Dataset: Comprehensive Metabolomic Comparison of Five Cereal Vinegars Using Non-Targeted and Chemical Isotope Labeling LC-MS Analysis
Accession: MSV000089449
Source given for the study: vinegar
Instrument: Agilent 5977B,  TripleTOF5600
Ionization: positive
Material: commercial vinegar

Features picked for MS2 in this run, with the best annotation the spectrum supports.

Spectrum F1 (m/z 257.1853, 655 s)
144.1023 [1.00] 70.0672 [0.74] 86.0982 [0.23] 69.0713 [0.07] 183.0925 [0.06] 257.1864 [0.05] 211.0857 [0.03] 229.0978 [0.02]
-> C13H25N2O3+; most likely C13H24N2O3 as [M+H]+. No structure assigned. Class: Carboxylic acids and derivatives. Confidence 0.99.
Chance of each structure for C13H24N2O3 [M+H]+: CCOC(=O)C1CCCN1C(=O)C(N)C(C)CC: 45%; none of these: 55%
Peak assignments: 144.1023 C7H14NO2+; 257.1864 C13H25N2O3+ (precursor)

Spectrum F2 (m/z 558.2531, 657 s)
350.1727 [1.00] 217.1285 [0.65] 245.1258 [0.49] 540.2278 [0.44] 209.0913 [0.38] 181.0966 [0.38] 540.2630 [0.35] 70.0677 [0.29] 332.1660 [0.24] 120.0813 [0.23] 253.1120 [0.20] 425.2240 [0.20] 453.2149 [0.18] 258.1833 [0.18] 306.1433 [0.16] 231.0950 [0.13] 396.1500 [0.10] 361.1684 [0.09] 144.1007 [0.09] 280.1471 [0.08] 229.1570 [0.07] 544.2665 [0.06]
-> C27H36N5O8+; most likely C27H35N5O8 as [M+H]+. No structure assigned. Confidence 0.92.
Chance of each structure for C27H35N5O8 [M+H]+: O=C1CCC(C(=O)N2CCCC2C(=O)N2CCCC2C(=O)NC(Cc2ccccc2)C(=O)NC(CO)C(=O)O)N1 (in silico): 10%; none of these: 90%
Peak assignments: 120.0813 C8H10N+; 181.0966 C9H13N2O2+; 217.1285 C8H17N4O3+; 231.0950 C4H15N4O7+; 245.1258 C9H17N4O4+; 332.1660 C22H22NO2+; 350.1727 C17H24N3O5+; 396.1500 C16H22N5O7+; 425.2240 C26H27N5O+•; 453.2149 C24H29N4O5+

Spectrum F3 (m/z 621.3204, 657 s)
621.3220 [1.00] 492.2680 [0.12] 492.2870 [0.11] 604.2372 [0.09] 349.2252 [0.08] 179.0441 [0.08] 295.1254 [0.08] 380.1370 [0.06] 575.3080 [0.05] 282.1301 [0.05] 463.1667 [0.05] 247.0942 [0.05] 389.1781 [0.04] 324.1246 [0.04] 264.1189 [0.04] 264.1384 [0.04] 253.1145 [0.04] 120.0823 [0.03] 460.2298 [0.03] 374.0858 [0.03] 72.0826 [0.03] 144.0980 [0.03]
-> C27H46N6NaO9+; most likely C27H46N6O9 as [M+Na]+. No structure assigned. This ion alone may not settle the call. Confidence 0.92.
Peak assignments: 253.1145 C7H17N4O6+; 264.1384 C18H18NO+; 374.0858 C16H17NNaO8+; 463.1667 C20H28N2NaO9+; 621.3220 C27H46N6NaO9+ (precursor)

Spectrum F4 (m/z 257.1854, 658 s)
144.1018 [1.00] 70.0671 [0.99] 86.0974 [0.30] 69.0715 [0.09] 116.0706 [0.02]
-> C13H25N2O3+; most likely C13H24N2O3 as [M+H]+. No structure assigned. Confidence 0.99.
Chance of each structure for C13H24N2O3 [M+H]+: CCOC(=O)C1CCCN1C(=O)C(N)C(C)CC: 45%; none of these: 55%
Peak assignments: 86.0974 C5H12N+; 144.1018 C7H14NO2+

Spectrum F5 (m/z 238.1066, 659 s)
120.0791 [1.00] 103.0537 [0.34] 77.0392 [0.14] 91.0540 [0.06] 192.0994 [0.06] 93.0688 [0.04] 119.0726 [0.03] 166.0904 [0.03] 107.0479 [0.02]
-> Composition C12H16NO4+; not identified further. Class: Carboxylic acids and derivatives. Confidence 1.00.
Peak assignments: 77.0392 C6H5+; 91.0540 C7H7+; 103.0537 C8H7+

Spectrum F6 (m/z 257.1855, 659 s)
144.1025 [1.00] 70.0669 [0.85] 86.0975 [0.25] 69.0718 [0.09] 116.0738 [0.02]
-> C13H25N2O3+; most likely C13H24N2O3 as [M+H]+. No structure assigned. Class: Carboxylic acids and derivatives. Confidence 0.99.
Chance of each structure for C13H24N2O3 [M+H]+: CCOC(=O)C1CCCN1C(=O)C(N)C(C)CC: 45%; none of these: 55%
Peak assignments: 86.0975 C5H12N+; 144.1025 C7H14NO2+

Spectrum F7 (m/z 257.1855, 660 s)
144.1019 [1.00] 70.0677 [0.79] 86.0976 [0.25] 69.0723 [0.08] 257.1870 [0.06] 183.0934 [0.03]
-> C13H25N2O3+; most likely C13H24N2O3 as [M+H]+. No structure assigned. Confidence 0.99.
Chance of each structure for C13H24N2O3 [M+H]+: CCOC(=O)C1CCCN1C(=O)C(N)C(C)CC: 45%; none of these: 55%
Peak assignments: 86.0976 C5H12N+; 144.1019 C7H14NO2+; 257.1870 C13H25N2O3+ (precursor)

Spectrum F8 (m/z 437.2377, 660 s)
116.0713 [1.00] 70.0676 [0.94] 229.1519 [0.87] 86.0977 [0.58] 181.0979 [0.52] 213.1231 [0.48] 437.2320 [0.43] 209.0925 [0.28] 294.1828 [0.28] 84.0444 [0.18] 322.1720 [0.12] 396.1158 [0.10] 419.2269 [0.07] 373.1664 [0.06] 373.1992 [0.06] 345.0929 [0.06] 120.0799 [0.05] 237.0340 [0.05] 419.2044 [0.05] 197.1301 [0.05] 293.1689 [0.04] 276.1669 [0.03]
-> C21H33N4O6+; most likely C21H32N4O6 as [M+H]+. No structure assigned. Confidence 0.98.
Peak assignments: 84.0444 C4H6NO+; 116.0713 C5H10NO2+; 181.0979 C9H13N2O2+; 197.1301 C10H17N2O2+; 209.0925 C10H13N2O3+; 213.1231 C10H17N2O3+; 294.1828 C15H24N3O3+; 419.2269 C21H31N4O5+ loss of H2O

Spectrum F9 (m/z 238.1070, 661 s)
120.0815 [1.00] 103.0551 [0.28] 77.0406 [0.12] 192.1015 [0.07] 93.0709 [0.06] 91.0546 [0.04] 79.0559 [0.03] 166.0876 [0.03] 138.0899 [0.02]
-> [M+H]+, C12H15NO4, CC(O)C(=O)NC(Cc1ccccc1)C(=O)O, N-lactoyl-phenylalanine [level 2].
Peak assignments: 91.0546 C7H7+ benzyl/tropylium; 93.0709 C7H9+ from *Cc1ccccc1; 103.0551 C8H7+; 120.0815 C8H10N+ phenylalanine immonium

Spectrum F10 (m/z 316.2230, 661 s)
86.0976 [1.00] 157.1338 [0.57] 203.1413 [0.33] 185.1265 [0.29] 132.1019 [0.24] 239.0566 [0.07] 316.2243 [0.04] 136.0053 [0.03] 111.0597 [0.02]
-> C15H30N3O4+; most likely C15H29N3O4 as [M+H]+. No structure assigned. Confidence 1.00.
Chance of each structure for C15H29N3O4 [M+H]+: Leu-Ala-Leu, CC(C)CC(N)C(=O)NC(C)C(=O)NC(CC(C)C)C(=O)O: 13%; none of these: 87%
Peak assignments: 86.0976 C5H12N+; 132.1019 C6H14NO2+; 157.1338 C8H17N2O+; 203.1413 C12H17N3+•; 316.2243 C15H30N3O4+ (precursor)

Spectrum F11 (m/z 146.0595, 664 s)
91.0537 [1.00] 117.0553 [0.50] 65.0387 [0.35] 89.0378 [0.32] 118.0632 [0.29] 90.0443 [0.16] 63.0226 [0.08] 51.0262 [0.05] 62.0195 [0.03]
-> Composition C9H8NO+; not identified further. Possibly formed in the source. Confidence 1.00.
Peak assignments: 63.0226 C5H3+ loss of C4H5NO; 65.0387 C5H5+ loss of C4H3NO; 89.0378 C7H5+ loss of C2H3NO; 91.0537 C7H7+ loss of C2HNO

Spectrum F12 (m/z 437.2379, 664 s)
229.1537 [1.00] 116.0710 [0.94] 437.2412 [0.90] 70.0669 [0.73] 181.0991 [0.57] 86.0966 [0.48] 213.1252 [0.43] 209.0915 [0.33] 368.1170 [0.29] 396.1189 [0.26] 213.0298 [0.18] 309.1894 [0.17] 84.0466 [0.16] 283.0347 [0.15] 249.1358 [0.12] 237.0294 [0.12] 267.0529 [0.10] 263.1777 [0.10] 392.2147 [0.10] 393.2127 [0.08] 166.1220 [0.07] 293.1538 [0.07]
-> C21H33N4O6+; most likely C21H32N4O6 as [M+H]+. No structure assigned. Confidence 0.94.
Peak assignments: 86.0966 C5H12N+; 116.0710 C5H10NO2+; 166.1220 C10H16NO+; 209.0915 C10H13N2O3+; 213.1252 C10H17N2O3+; 229.1537 C11H21N2O3+; 249.1358 C12H17N4O2+; 263.1777 C15H23N2O2+; 393.2127 C19H29N4O5+ loss of C2H4O; 437.2412 C21H33N4O6+ (precursor)

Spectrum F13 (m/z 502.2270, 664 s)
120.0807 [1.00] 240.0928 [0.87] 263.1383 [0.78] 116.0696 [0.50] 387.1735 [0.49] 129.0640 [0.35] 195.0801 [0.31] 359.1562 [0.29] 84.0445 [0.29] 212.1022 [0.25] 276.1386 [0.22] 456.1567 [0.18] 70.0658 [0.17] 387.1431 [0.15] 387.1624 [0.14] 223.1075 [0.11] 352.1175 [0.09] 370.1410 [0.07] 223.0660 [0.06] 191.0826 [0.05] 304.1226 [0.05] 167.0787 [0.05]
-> C24H32N5O7+; most likely C24H31N5O7 as [M+H]+. No structure assigned. Confidence 0.95.
Chance of each structure for C24H31N5O7 [M+H]+: NC(=O)CCC(NC(=O)C1CCC(=O)N1)C(=O)NC(Cc1ccccc1)C(=O)N1CCCC1C(=O)O (in silico): 17%; none of these: 83%
Peak assignments: 70.0658 C4H8N+; 84.0445 C4H6NO+; 120.0807 C8H10N+; 191.0826 C10H11N2O2+; 195.0801 C14H11O+; 212.1022 C9H14N3O3+; 223.1075 C11H15N2O3+; 240.0928 C5H14N5O6+; 276.1386 C19H18NO+; 352.1175 C20H18NO5+; 359.1562 C14H23N4O7+; 370.1410 C19H20N3O5+; 387.1431 C21H23O7+; 387.1735 C15H25N5O7+•

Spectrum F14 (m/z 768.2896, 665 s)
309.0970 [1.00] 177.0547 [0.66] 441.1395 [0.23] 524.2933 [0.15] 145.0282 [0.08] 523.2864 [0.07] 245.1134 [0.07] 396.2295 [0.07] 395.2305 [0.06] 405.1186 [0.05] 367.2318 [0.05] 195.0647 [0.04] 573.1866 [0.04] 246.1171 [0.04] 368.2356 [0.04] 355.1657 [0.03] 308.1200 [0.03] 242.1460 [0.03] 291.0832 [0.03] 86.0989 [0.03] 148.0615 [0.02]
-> C32H50NO20+; most likely C32H46O20 as [M+NH4]+. No structure assigned. Confidence 0.93.
Peak assignments: 145.0282 C9H5O2+; 177.0547 C10H9O3+; 195.0647 C10H11O4+; 309.0970 C15H17O7+; 367.2318 C17H35O8+; 405.1186 C20H21O9+; 441.1395 C20H25O11+; 573.1866 C18H37O20+

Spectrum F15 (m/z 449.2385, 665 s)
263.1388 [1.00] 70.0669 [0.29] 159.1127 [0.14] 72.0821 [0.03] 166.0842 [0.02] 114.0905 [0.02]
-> C22H33N4O6+; most likely C22H32N4O6 as [M+H]+. No structure assigned. Confidence 1.00.
Chance of each structure for C22H32N4O6 [M+H]+: CC(C)C(NC(=O)C(N)CO)C(=O)N1CCCC1C(=O)NC(Cc1ccccc1)C(=O)O (in silico): 21%; none of these: 79%
Peak assignments: 159.1127 C7H15N2O2+; 263.1388 C14H19N2O3+

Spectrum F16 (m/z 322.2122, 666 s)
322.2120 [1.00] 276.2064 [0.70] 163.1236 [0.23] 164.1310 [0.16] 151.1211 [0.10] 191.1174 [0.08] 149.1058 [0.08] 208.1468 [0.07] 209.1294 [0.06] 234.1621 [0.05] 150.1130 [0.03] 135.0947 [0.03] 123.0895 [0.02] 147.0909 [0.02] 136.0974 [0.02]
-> Composition C17H28N3O3+; not identified further. Class: Carboxylic acids and derivatives. Confidence 0.95.
Peak assignments: 163.1236 C10H15N2+; 164.1310 C10H16N2+•; 191.1174 C11H15N2O+; 209.1294 C11H17N2O2+; 276.2064 C16H26N3O+ loss of CH2O2; 322.2120 C17H28N3O3+ (precursor)

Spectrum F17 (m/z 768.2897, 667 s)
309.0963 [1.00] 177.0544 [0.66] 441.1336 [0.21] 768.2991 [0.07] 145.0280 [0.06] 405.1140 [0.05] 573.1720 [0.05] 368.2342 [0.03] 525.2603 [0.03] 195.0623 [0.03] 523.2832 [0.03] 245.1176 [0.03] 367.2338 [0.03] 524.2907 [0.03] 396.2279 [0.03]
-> Composition C32H50NO20+; not identified further. Class: Cinnamic acids and derivatives. Confidence 0.98.
Peak assignments: 145.0280 C9H5O2+; 177.0544 C10H9O3+; 309.0963 C15H17O7+; 405.1140 C27H17O4+; 768.2991 C32H50NO20+ (precursor)

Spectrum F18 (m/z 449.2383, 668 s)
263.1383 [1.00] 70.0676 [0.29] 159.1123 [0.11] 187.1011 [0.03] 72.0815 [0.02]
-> C22H33N4O6+; most likely C22H32N4O6 as [M+H]+. No structure assigned. Confidence 1.00.
Chance of each structure for C22H32N4O6 [M+H]+: CC(C)C(NC(=O)C(N)CO)C(=O)N1CCCC1C(=O)NC(Cc1ccccc1)C(=O)O (in silico): 21%; none of these: 79%
Peak assignments: 159.1123 C7H15N2O2+; 263.1383 C14H19N2O3+

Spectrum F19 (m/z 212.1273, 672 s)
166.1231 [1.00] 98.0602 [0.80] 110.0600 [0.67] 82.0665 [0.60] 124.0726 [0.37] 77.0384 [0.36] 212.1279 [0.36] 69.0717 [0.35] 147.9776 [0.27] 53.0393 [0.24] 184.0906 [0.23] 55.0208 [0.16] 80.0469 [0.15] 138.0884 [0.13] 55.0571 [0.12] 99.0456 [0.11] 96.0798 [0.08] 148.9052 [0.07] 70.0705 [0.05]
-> Composition C11H18NO3+; not identified further. Confidence 0.97.
Peak assignments: 53.0393 C4H5+; 77.0384 C6H5+; 98.0602 C5H8NO+; 110.0600 C6H8NO+; 166.1231 C10H16NO+ loss of CH2O2; 212.1279 C11H18NO3+ (precursor)

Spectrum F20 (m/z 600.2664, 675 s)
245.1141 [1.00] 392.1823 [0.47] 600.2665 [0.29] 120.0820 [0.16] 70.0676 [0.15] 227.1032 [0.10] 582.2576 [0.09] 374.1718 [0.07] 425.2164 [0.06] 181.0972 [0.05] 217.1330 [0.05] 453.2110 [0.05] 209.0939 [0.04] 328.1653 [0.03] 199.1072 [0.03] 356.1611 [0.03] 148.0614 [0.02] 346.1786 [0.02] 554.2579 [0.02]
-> C29H38N5O9+; most likely C29H37N5O9 as [M+H]+. No structure assigned. Confidence 0.92.
Chance of each structure for C29H37N5O9 [M+H]+: O=C(O)CCC(NC(=O)C1CCCN1C(=O)C(Cc1ccccc1)NC(=O)C1CCCN1C(=O)C1CCC(=O)N1)C(=O)O (in silico): 15%; none of these: 85%
Peak assignments: 120.0820 C8H10N+; 181.0972 C9H13N2O2+; 217.1330 C13H17N2O+; 227.1032 C10H15N2O4+; 245.1141 C10H17N2O5+; 374.1718 C19H24N3O5+; 392.1823 C19H26N3O6+; 582.2576 C29H36N5O8+ loss of H2O; 600.2665 C29H38N5O9+ (precursor)
